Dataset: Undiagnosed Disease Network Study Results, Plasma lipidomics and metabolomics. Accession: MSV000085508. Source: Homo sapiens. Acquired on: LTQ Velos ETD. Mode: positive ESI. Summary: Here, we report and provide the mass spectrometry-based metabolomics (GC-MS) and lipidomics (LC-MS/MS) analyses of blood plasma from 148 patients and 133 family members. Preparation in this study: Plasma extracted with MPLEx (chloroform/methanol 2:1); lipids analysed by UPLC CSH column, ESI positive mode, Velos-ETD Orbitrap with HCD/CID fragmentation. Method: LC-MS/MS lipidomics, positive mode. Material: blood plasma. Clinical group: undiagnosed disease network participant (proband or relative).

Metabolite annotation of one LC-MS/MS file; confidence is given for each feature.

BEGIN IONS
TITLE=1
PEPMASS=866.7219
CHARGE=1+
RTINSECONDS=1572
91.0540 146 C7H7+
93.0697 159 C7H9+
95.0854 322 C7H11+
109.1011 260 C8H13+
121.1012 233 C9H13+
131.0857 163 C10H11+
135.1169 183 C10H15+
521.4572 999 C33H61O4+
593.4573 153 C39H61O4+
599.5045 142 C39H67O4+
END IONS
Tentative composition C55H96NO6+.

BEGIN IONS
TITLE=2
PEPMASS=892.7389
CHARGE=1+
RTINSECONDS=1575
91.0540 313 C7H7+
93.0697 330 C7H9+
95.0854 554 C7H11+
109.1011 343 C8H13+
121.1013 418 C9H13+
131.0856 306 C10H11+
135.1170 319 C10H15+
317.2091 332
547.4727 999 C35H63O4+
573.4885 450 C37H65O4+
END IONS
triacylglycerol; TG 54:8; C57H94O6; [M+NH4]+. Only the total of carbons and double bonds is known.

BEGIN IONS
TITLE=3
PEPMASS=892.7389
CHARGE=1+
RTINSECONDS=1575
311.2258 85
547.4688 999
571.4694 223
573.4497 483 C36H61O5+
595.4697 143 C39H63O4+
597.4731 142 C38H63NO4+•
619.5122 153
621.4606 132
647.4994 102
875.6829 709
END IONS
[M+NH4]+ of TG 54:8, C57H94O6 (rule-based lipid annotation).

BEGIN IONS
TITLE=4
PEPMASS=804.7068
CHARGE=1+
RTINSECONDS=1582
95.0854 347 C7H11+
109.1011 259 C8H13+
505.4259 196 C32H57O4+
507.4413 999 C32H59O4+
509.4566 336 C32H61O4+
533.4567 266 C34H61O4+
545.4570 628 C35H61O4+
547.4723 201 C35H63O4+
559.4722 303 C36H63O4+
561.4888 470 C36H65O4+
END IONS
triacylglycerol; TG 47:3; C50H90O6; [M+NH4]+. Only the total of carbons and double bonds is known.

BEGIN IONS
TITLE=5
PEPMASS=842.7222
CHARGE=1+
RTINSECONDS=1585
95.0854 448 C7H11+
109.1012 284 C8H13+
119.0856 263 C9H11+
121.1012 343 C9H13+
521.4573 999 C33H61O4+
547.4725 357 C35H63O4+
549.4883 610 C35H65O4+
569.4578 363 C37H61O4+
571.4734 372 C37H63O4+
597.4879 294 C39H65O4+
END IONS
triacylglycerol; TG 50:5; C53H92O6; [M+NH4]+. Only the total of carbons and double bonds is known.

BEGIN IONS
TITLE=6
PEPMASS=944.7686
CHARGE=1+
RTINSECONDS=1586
337.2745 137 C21H37O3+
597.4975 46
599.5085 231
623.5043 999 C41H67O4+
625.5213 105
647.4950 107
927.6937 478
END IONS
Ion C61H102NO6+, likely [M+NH4]+ of C61H98O6; structure open.

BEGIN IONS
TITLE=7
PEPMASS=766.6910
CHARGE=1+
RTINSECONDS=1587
95.0854 340 C7H11+
109.1012 272 C8H13+
467.4103 504 C29H55O4+
493.4259 638 C31H57O4+
494.4295 257
495.4418 579 C31H59O4+
521.4576 999 C33H61O4+
522.4603 421
549.4884 598 C35H65O4+
550.4924 283
END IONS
Lipid: TG 44:1 (C47H88O6, [M+NH4]+). Sum composition; the individual chains are not resolved.

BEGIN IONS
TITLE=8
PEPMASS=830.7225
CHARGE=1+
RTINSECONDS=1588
95.0854 348 C7H11+
109.1011 261 C8H13+
121.1013 303 C9H13+
135.1170 218 C10H15+
533.4568 455 C34H61O4+
535.4724 999 C34H63O4+
545.4572 234 C35H61O4+
559.4724 459 C36H63O4+
571.4728 427 C37H63O4+
573.4883 353 C37H65O4+
END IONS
[M+NH4]+ of TG 49:4, C52H92O6 (rule-based lipid annotation). Sum composition; the individual chains are not resolved.

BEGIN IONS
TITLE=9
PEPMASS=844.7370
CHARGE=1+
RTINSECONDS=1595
95.0854 158 C7H11+
109.1011 119 C8H13+
121.1012 135 C9H13+
135.1170 128 C10H15+
237.2216 175 C16H29O+
263.2373 99 C18H31O+
545.4571 190 C35H61O4+
547.4723 768 C35H63O4+
573.4880 999 C37H65O4+
601.5198 159 C39H69O4+
END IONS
triacylglycerol; TG 50:4; C53H94O6; [M+NH4]+. Only the total of carbons and double bonds is known.

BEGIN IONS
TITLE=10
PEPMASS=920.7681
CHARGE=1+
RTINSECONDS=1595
91.0540 287 C7H7+
95.0853 440 C7H11+
109.1011 300 C8H13+
119.0856 290 C9H11+
121.1012 288 C9H13+
133.1013 300 C10H13+
203.1796 300 C15H23+
337.2741 528 C21H37O3+
599.5037 999 C39H67O4+
623.5045 458 C41H67O4+
END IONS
triacylglycerol; TG 56:8; C59H98O6; [M+NH4]+.

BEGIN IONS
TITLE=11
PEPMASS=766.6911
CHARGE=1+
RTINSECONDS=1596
95.0853 210 C7H11+
109.1011 161 C8H13+
239.2369 91 C16H31O+
467.4097 629 C29H55O4+
493.4251 999 C31H57O4+
495.4414 298 C31H59O4+
521.4569 581 C33H61O4+
523.4720 242 C33H63O4+
549.4880 307 C35H65O4+
577.5191 415 C37H69O4+
END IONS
Level 3: TG 44:1 | C47H88O6 | [M+NH4]+. Sum composition; the individual chains are not resolved.

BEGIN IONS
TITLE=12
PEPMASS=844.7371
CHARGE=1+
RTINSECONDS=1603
95.0853 320 C7H11+
109.1010 228 C8H13+
121.1011 197 C9H13+
135.1168 215 C10H15+
545.4565 316 C35H61O4+
547.4717 999 C35H63O4+
549.4875 696 C35H65O4+
571.4723 377 C37H63O4+
573.4877 609 C37H65O4+
599.5031 609 C39H67O4+
END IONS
triacylglycerol; TG 50:4; C53H94O6; [M+NH4]+.

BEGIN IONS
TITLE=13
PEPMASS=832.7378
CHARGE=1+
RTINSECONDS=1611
95.0853 226 C7H11+
109.1011 194 C8H13+
123.1168 152 C9H15+
533.4565 200 C34H61O4+
535.4722 999 C34H63O4+
547.4722 289 C35H63O4+
559.4724 223 C36H63O4+
561.4882 615 C36H65O4+
573.4880 569 C37H65O4+
587.5039 196 C38H67O4+
END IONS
Lipid: TG 49:3 (C52H94O6, [M+NH4]+). Only the total of carbons and double bonds is known.

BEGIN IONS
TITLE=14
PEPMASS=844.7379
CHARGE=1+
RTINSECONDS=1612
95.0854 315 C7H11+
109.1012 202 C8H13+
121.1013 264 C9H13+
135.1171 186 C10H15+
545.4574 221 C35H61O4+
547.4728 375 C35H63O4+
549.4883 999 C35H65O4+
571.4732 537 C37H63O4+
573.4889 444 C37H65O4+
599.5038 283 C39H67O4+
END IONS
[M+NH4]+ of TG 50:4, C53H94O6 (rule-based lipid annotation). Only the total of carbons and double bonds is known.

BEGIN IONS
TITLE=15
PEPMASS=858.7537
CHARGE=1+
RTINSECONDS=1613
95.0854 216 C7H11+
109.1011 145 C8H13+
121.1012 122 C9H13+
263.2373 149 C18H31O+
559.4727 168 C36H63O4+
561.4886 999 C36H65O4+
563.5040 140 C36H67O4+
573.4882 265 C37H65O4+
587.5039 319 C38H67O4+
599.5038 390 C39H67O4+
END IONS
[M+NH4]+ of TG 51:4, C54H96O6 (rule-based lipid annotation). Only the total of carbons and double bonds is known.

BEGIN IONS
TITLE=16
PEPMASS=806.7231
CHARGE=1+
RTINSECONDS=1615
95.0854 379 C7H11+
109.1011 284 C8H13+
507.4413 372 C32H59O4+
509.4566 999 C32H61O4+
521.4572 280 C33H61O4+
533.4568 465 C34H61O4+
535.4724 407 C34H63O4+
547.4724 888 C35H63O4+
561.4886 806 C36H65O4+
563.5042 271 C36H67O4+
END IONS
triacylglycerol; TG 47:2; C50H92O6; [M+NH4]+. Sum composition; the individual chains are not resolved.

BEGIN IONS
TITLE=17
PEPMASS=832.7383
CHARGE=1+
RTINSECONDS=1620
95.0854 523 C7H11+
109.1012 370 C8H13+
121.1013 308 C9H13+
533.4572 284 C34H61O4+
535.4728 999 C34H63O4+
537.4885 970 C34H65O4+
559.4728 905 C36H63O4+
561.4886 590 C36H65O4+
573.4887 913 C37H65O4+
575.5043 585 C37H67O4+
END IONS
triacylglycerol; TG 49:3; C52H94O6; [M+NH4]+.

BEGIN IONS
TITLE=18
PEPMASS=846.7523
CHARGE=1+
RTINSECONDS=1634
95.0853 270 C7H11+
109.1010 198 C8H13+
121.1011 142 C9H13+
123.1168 149 C9H15+
547.4722 415 C35H63O4+
549.4876 999 C35H65O4+
551.5035 219 C35H67O4+
573.4879 971 C37H65O4+
575.5037 702 C37H67O4+
601.5195 302 C39H69O4+
END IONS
[M+NH4]+ of TG 50:3, C53H96O6 (rule-based lipid annotation).

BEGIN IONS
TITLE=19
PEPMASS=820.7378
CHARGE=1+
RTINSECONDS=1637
95.0853 278 C7H11+
109.1010 194 C8H13+
123.1169 129 C9H15+
313.2737 130 C19H37O3+
521.4569 300 C33H61O4+
523.4717 982 C33H63O4+
547.4720 999 C35H63O4+
549.4874 316 C35H65O4+
575.5038 715 C37H67O4+
577.5179 152 C37H69O4+
END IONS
[M+NH4]+ of TG 48:2, C51H94O6 (rule-based lipid annotation). Sum composition; the individual chains are not resolved.

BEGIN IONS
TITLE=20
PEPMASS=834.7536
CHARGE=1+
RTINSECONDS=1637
95.0853 307 C7H11+
109.1011 237 C8H13+
123.1169 196 C9H15+
535.4722 802 C34H63O4+
537.4880 947 C34H65O4+
549.4880 375 C35H65O4+
561.4884 999 C36H65O4+
563.5041 683 C36H67O4+
575.5039 958 C37H67O4+
589.5198 248 C38H69O4+
END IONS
triacylglycerol; TG 49:2; C52H96O6; [M+NH4]+.

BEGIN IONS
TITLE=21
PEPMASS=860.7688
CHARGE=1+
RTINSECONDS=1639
95.0853 289 C7H11+
109.1011 203 C8H13+
121.1012 164 C9H13+
561.4885 999 C36H65O4+
563.5039 991 C36H67O4+
573.4884 221 C37H65O4+
575.5039 548 C37H67O4+
587.5034 184 C38H67O4+
589.5197 580 C38H69O4+
601.5195 523 C39H69O4+
END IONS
triacylglycerol; TG 51:3; C54H98O6; [M+NH4]+. Only the total of carbons and double bonds is known.

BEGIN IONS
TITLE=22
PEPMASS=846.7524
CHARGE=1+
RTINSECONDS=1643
95.0853 232 C7H11+
109.1010 187 C8H13+
239.2368 173 C16H31O+
313.2736 284 C19H37O3+
547.4722 204 C35H63O4+
549.4879 438 C35H65O4+
551.5030 664 C35H67O4+
573.4877 999 C37H65O4+
575.5038 262 C37H67O4+
577.5192 135 C37H69O4+
END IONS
Level 3: TG 50:3 | C53H96O6 | [M+NH4]+.

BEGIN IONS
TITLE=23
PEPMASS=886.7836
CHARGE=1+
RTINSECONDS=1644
95.0853 234 C7H11+
109.1011 184 C8H13+
121.1012 138 C9H13+
123.1168 121 C9H15+
135.1169 135 C10H15+
263.2371 139 C18H31O+
587.5035 664 C38H67O4+
589.5193 999 C38H69O4+
599.5035 312 C39H67O4+
601.5193 549 C39H69O4+
END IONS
Level 3: TG 53:4 | C56H100O6 | [M+NH4]+.

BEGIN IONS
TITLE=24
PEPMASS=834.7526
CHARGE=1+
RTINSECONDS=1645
95.0853 310 C7H11+
109.1011 227 C8H13+
123.1168 165 C9H15+
535.4722 480 C34H63O4+
537.4880 971 C34H65O4+
549.4880 280 C35H65O4+
561.4885 999 C36H65O4+
563.5040 435 C36H67O4+
575.5038 930 C37H67O4+
589.5199 205 C38H69O4+
END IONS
triacylglycerol; TG 49:2; C52H96O6; [M+NH4]+. Only the total of carbons and double bonds is known.

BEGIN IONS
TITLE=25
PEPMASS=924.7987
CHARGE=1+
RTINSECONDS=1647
95.0853 535 C7H11+
109.1011 373 C8H13+
121.1012 390 C9H13+
135.1170 362 C10H15+
265.2525 386 C18H33O+
339.2895 546 C21H39O3+
577.5190 900 C37H69O4+
603.5350 824 C39H71O4+
625.5192 999 C41H69O4+
651.5349 809 C43H71O4+
END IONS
Lipid: TG 56:6 (C59H102O6, [M+NH4]+).

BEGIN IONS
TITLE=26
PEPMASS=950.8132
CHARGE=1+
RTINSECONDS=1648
95.0853 463 C7H11+
109.1010 323 C8H13+
121.1012 341 C9H13+
135.1169 319 C10H15+
265.2525 281 C18H33O+
575.5039 288 C37H67O4+
601.5195 459 C39H69O4+
603.5349 608 C39H71O4+
651.5345 999 C43H71O4+
653.5506 425 C43H73O4+
END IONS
triacylglycerol; TG 58:7; C61H104O6; [M+NH4]+. Only the total of carbons and double bonds is known.

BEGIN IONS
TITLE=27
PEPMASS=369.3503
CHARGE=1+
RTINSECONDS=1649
109.1010 60 C8H13+
135.1169 108 C10H15+
147.1169 138 C11H15+
149.1325 54 C11H17+
161.1325 133 C12H17+
175.1481 61 C13H19+
215.1795 54 C16H23+
243.2108 58 C18H27+
259.2420 53 C19H31+
369.3517 999 precursor
END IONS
Ion formula C27H45+; adduct and structure open. Likely class: Steroids and steroid derivatives.

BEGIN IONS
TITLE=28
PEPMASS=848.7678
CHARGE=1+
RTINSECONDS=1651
95.0850 166 C7H11+
109.1012 106 C8H13+
121.1005 114 C9H13+
135.1164 90 C10H15+
237.2220 77 C16H29O+
265.2525 151 C18H33O+
549.4877 999 C35H65O4+
575.5035 534 C37H67O4+
577.5196 539 C37H69O4+
603.5315 201
END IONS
[M+NH4]+ of TG 50:2, C53H98O6 (rule-based lipid annotation). Sum composition; the individual chains are not resolved.

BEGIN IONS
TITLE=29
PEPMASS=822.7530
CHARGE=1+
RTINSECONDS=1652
95.0852 85 C7H11+
109.1013 130 C8H13+
211.2059 111 C14H27O+
232.8694 55
239.2364 80 C16H31O+
523.4706 616 C33H63O4+
549.4873 999 C35H65O4+
551.5058 192
577.5178 602 C37H69O4+
766.4693 57
END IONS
Lipid: TG 48:1 (C51H96O6, [M+NH4]+).

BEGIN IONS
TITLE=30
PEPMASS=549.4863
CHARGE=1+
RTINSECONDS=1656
95.0853 538 C7H11+
97.1010 244 C7H13+
109.1010 362 C8H13+
111.1167 134 C8H15+
121.1011 249 C9H13+
123.1167 225 C9H15+
135.1169 250 C10H15+
137.1325 118 C10H17+
237.2212 129 C16H29O+
549.4876 999 precursor
END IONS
Ion formula C35H65O4+; adduct and structure open. Likely class: Glycerolipids.

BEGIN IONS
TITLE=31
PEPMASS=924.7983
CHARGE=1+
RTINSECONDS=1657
91.0539 289 C7H7+
95.0853 479 C7H11+
109.1011 320 C8H13+
121.1011 302 C9H13+
203.1794 354 C15H23+
339.2893 461 C21H39O3+
577.5190 999 C37H69O4+
603.5347 881 C39H71O4+
625.5189 550 C41H69O4+
651.5349 345 C43H71O4+
END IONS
Lipid: TG 56:6 (C59H102O6, [M+NH4]+). Sum composition; the individual chains are not resolved.

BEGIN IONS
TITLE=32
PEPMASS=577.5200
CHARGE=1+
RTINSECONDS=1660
95.0854 577 C7H11+
97.1010 257 C7H13+
109.1011 427 C8H13+
121.1012 243 C9H13+
123.1169 218 C9H15+
135.1170 240 C10H15+
149.1326 116 C11H17+
239.2371 150 C16H31O+
265.2529 201 C18H33O+
577.5184 999 precursor
END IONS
Ion formula C37H69O4+; adduct and structure open. Likely class: Glycerolipids.

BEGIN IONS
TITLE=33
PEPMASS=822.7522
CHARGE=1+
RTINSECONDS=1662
95.0853 162 C7H11+
109.1010 115 C8H13+
123.1167 67 C9H15+
211.2055 80 C14H27O+
239.2367 93 C16H31O+
265.2524 88 C18H33O+
523.4719 657 C33H63O4+
549.4876 999 C35H65O4+
551.5033 227 C35H67O4+
577.5188 530 C37H69O4+
END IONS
triacylglycerol; TG 48:1; C51H96O6; [M+NH4]+.

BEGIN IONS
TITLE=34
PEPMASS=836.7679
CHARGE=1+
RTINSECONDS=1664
95.0853 179 C7H11+
109.1010 150 C8H13+
123.1168 95 C9H15+
265.2526 128 C18H33O+
537.4877 999 C34H65O4+
549.4879 220 C35H65O4+
563.5038 952 C36H67O4+
565.5186 111 C36H69O4+
577.5187 654 C37H69O4+
591.5349 135 C38H71O4+
END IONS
Lipid: TG 49:1 (C52H98O6, [M+NH4]+). Sum composition; the individual chains are not resolved.

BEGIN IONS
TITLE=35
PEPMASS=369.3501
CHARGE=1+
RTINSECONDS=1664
95.0853 83 C7H11+
109.1010 100 C8H13+
135.1168 156 C10H15+
147.1168 207 C11H15+
149.1324 86 C11H17+
161.1325 194 C12H17+
175.1481 92 C13H19+
243.2107 79 C18H27+
259.2420 79 C19H31+
369.3517 999 precursor
END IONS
Ion formula C27H45+; adduct and structure open. Likely class: Steroids and steroid derivatives.

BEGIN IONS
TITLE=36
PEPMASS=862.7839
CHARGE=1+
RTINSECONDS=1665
95.0854 204 C7H11+
109.1011 142 C8H13+
265.2527 148 C18H33O+
563.5043 999 C36H67O4+
565.5196 364 C36H69O4+
575.5040 410 C37H67O4+
577.5193 271 C37H69O4+
589.5198 625 C38H69O4+
591.5353 179 C38H71O4+
603.5353 310 C39H71O4+
END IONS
triacylglycerol; TG 51:2; C54H100O6; [M+NH4]+.

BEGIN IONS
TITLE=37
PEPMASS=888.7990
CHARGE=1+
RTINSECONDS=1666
95.0854 238 C7H11+
109.1011 173 C8H13+
121.1012 118 C9H13+
123.1169 114 C9H15+
135.1170 107 C10H15+
265.2528 181 C18H33O+
589.5199 999 C38H69O4+
591.5353 674 C38H71O4+
601.5198 621 C39H69O4+
603.5352 206 C39H71O4+
END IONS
[M+NH4]+ of TG 53:3, C56H102O6 (rule-based lipid annotation). Only the total of carbons and double bonds is known.

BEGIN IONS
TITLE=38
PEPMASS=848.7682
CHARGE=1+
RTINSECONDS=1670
95.0853 193 C7H11+
109.1011 139 C8H13+
121.1011 75 C9H13+
123.1168 95 C9H15+
239.2370 142 C16H31O+
313.2736 198 C19H37O3+
549.4876 455 C35H65O4+
551.5033 684 C35H67O4+
575.5037 999 C37H67O4+
577.5185 325 C37H69O4+
END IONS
[M+NH4]+ of TG 50:2, C53H98O6 (rule-based lipid annotation). Sum composition; the individual chains are not resolved.
